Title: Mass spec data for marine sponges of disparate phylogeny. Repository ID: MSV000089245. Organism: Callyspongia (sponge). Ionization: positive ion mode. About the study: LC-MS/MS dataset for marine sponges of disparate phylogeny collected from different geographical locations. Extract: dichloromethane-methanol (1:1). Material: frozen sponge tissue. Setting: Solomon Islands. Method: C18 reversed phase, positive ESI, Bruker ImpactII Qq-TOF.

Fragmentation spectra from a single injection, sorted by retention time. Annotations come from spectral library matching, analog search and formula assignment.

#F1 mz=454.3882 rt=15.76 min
81.0702;17 = C6H9+
95.0855;25 = C7H11+
103.0389;100 = C4H7O3+
105.0698;20 = C8H9+
119.0855;12 = C9H11+
144.0806;68
145.0840;14
327.3047;50 = C24H39+
345.3158;55 = C24H41O+
346.3186;16
419.3524;82 = C27H47O3+ (H2O + NH3 lost)
420.3551;24
451.3686;32
452.3720;30
What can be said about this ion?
Ion formula C27H52NO4+; adduct and structure open.

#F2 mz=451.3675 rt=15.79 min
81.0701;4 = C6H9+
95.0859;7 = C7H11+
103.0391;7
105.0699;2
109.1012;6 = C8H13+
123.1169;3 = C9H15+
144.0806;100 = C10H10N+
145.0838;11
161.1073;12 = C10H13N2+
327.3048;4
345.3156;4
419.3524;7
449.3553;3
451.3686;82 = C30H47N2O+ precursor
Identity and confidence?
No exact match. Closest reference: FA 16:1 amide of tryptamine ([M+H]+ 397.3213), shifted by +54.0470 (+C4H6). 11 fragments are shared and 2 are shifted. Formula C30H46N2O, [M+H]+. The scaffold is a hypothesis.

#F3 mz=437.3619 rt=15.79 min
81.0701;7 = C6H9+
95.0857;11 = C7H11+
99.0804;9 = C6H11O+
109.0648;12 = C7H9O+
109.1011;7 = C8H13+
144.0809;10
165.1273;28 = C11H17O+
184.0733;9
373.3472;12 = C26H45O+ (CH2O2 + H2O lost)
401.3418;72 = C27H45O2+ (2 H2O lost)
402.3455;25
419.3520;100 = C27H47O3+ (H2O lost)
420.3557;29
437.3571;10 = C27H49O4+ precursor
Best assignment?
Ion formula C27H49O4+; adduct and structure open.

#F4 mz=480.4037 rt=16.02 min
81.0701;9 = C6H9+
95.0857;10 = C7H11+
103.0391;100 = C4H7O3+
104.1072;24
105.0701;10 = C8H9+
124.9995;8
131.0850;12 = C10H11+
145.1016;11 = C11H13+
184.0737;10
353.3198;52 = C26H41+
354.3241;15
371.3316;21 = C26H43O+
445.3692;35 = C29H49O3+ (H2O + NH3 lost)
446.3714;12
What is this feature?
Ion formula C29H54NO4+; adduct and structure open.

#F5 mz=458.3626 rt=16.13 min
105.0702;19 = C8H9+
107.0851;6 = C8H11+
122.0600;20 = C7H8NO+
122.0969;10 = C8H12N+
144.0812;6 = C10H10N+
148.0759;6 = C9H10NO+
152.0707;7 = C8H10NO2+
160.0760;5 = C10H10NO+
398.3422;74 = C27H44NO+ (C2H4O2 lost)
399.3449;21
440.3527;6 = C29H46NO2+ (H2O lost)
442.3698;7
456.3572;5
458.3635;100
Best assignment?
Ion formula C29H48NO3+; adduct and structure open.

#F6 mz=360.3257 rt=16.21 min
95.0857;2 = C7H11+
103.0545;3 = C8H7+
105.0700;99 = C8H9+
106.0736;8
107.0860;2
121.1010;3
122.0968;15 = C8H12N+
360.3264;100 = C24H42NO+ precursor
What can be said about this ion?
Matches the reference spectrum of C16 0 N-Acyl 2-phenylethylamine. Formula C24H41NO, ion [M+H]+, structure CCCCCCCCCCCCCCCC(=O)NCCc1ccccc1. Branching and double-bond position are not determined by this spectrum.

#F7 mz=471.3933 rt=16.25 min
101.0595;6 = C5H9O2+
132.0807;6 = C9H10N+
144.0807;8 = C10H10N+
159.0919;30 = C10H11N2+
160.0758;100 = C10H10NO+
161.0793;10
177.1024;55 = C10H13N2O+
178.1055;6
468.4543;8
469.3798;12
471.3951;73 = C30H51N2O2+ precursor
Annotation?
N-arachinoyl-5-hydroxytryptamide, CCCCCCCCCCCCCCCCCCCC(=O)NCCc1c[nH]c2ccc(O)cc12 or a close isomer (C30H50N2O2, [M+H]+).
Chance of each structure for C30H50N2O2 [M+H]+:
- N-arachinoyl-5-hydroxytryptamide, CCCCCCCCCCCCCCCCCCCC(=O)NCCc1c[nH]c2ccc(O)cc12 (0.91)
- none of these (0.09)

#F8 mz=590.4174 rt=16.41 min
81.0705;5 = C6H9+
95.0858;9 = C7H11+
98.9845;7 = H4O4P+
109.1012;5 = C8H13+
121.1009;5 = C9H13+
129.0547;14 = C6H9O3+
216.0632;6 = C5H15NO6P+
418.4047;10 = C28H52NO+
449.3998;78 = C29H53O3+
450.4034;24
451.4102;5
572.4095;24 = C31H59NO6P+ (H2O lost)
573.4127;8
590.4194;100 = C31H61NO7P+ precursor
What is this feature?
Likely formula C31H60NO7P ([M+H]+, ion C31H61NO7P+). Likely class: Glycerophospholipids.

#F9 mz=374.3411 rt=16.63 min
79.0545;2
95.0855;3
103.0543;3
105.0701;100 = C8H9+
106.0733;10
122.0968;17 = C8H12N+
270.2786;2
374.3420;97 = C25H44NO+ precursor
Which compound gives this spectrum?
Likely formula C25H43NO ([M+H]+, ion C25H44NO+).

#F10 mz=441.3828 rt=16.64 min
71.0858;2
83.0858;2
95.0858;2
97.1012;2
109.1012;2
132.0805;3
144.0808;100 = C10H10N+
145.0841;10
159.0918;5 = C10H11N2+
160.0760;9 = C10H10NO+
161.1075;12 = C10H13N2+
177.1021;3
439.3691;25
441.3843;48 = C29H49N2O+ precursor
Annotation?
Likely formula C29H48N2O ([M+H]+, ion C29H49N2O+). Likely class: Indoles and derivatives.
Chance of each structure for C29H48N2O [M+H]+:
- n-nonadecanoyltryptamine, CCCCCCCCCCCCCCCCCCC(=O)NCCc1c[nH]c2ccccc12 (0.30)
- none of these (0.70)

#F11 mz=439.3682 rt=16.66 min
69.0700;6 = C5H9+
83.0858;6 = C6H11+
95.0856;8 = C7H11+
97.1011;8 = C7H13+
105.0701;7
109.1014;7 = C8H13+
111.1171;7 = C8H15+
122.0967;4
144.0807;75 = C10H10N+
145.0840;7
161.1070;5 = C10H13N2+
261.2578;6
279.2682;8
439.3691;100 = C29H47N2O+ precursor
Which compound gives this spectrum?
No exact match. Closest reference: tryptamine-C14:0, CCCCCCCCCCCCCC(=O)NCCc1c[nH]c2ccccc12 ([M+H]+ 371.3057), shifted by +68.0626 (+C5H8). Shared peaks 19, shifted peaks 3. That gives C29H46N2O ([M+H]+). Treat the relationship as a lead only.

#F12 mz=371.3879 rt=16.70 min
69.0702;19 = C5H9+
71.0859;15 = C5H11+
83.0859;46 = C6H11+
85.1015;21 = C6H13+
97.1013;100 = C7H13+
99.1172;9 = C7H15+
111.1169;84 = C8H15+
113.1328;9 = C8H17+
125.1327;51 = C9H17+
127.1484;8 = C9H19+
139.1482;29 = C10H19+
153.1636;18 = C11H21+
167.1793;12 = C12H23+
181.1949;8 = C13H25+
What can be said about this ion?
Likely formula C24H50O2 ([M+H]+, ion C24H51O2+).
Chance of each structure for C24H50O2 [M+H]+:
- 1,24-Tetracosanediol, OCCCCCCCCCCCCCCCCCCCCCCCCO (0.07)
- tetracosane-1,14-diol, CCCCCCCCCCC(O)CCCCCCCCCCCCCO (0.06)
- tetracosane-1,15-diol, CCCCCCCCCC(O)CCCCCCCCCCCCCCO (0.04)
- tetracosane-1,12-diol, CCCCCCCCCCCCC(O)CCCCCCCCCCCO (0.04)
- tetracosane-1,19-diol, CCCCCC(O)CCCCCCCCCCCCCCCCCCO (0.03)
- none of these (0.76)
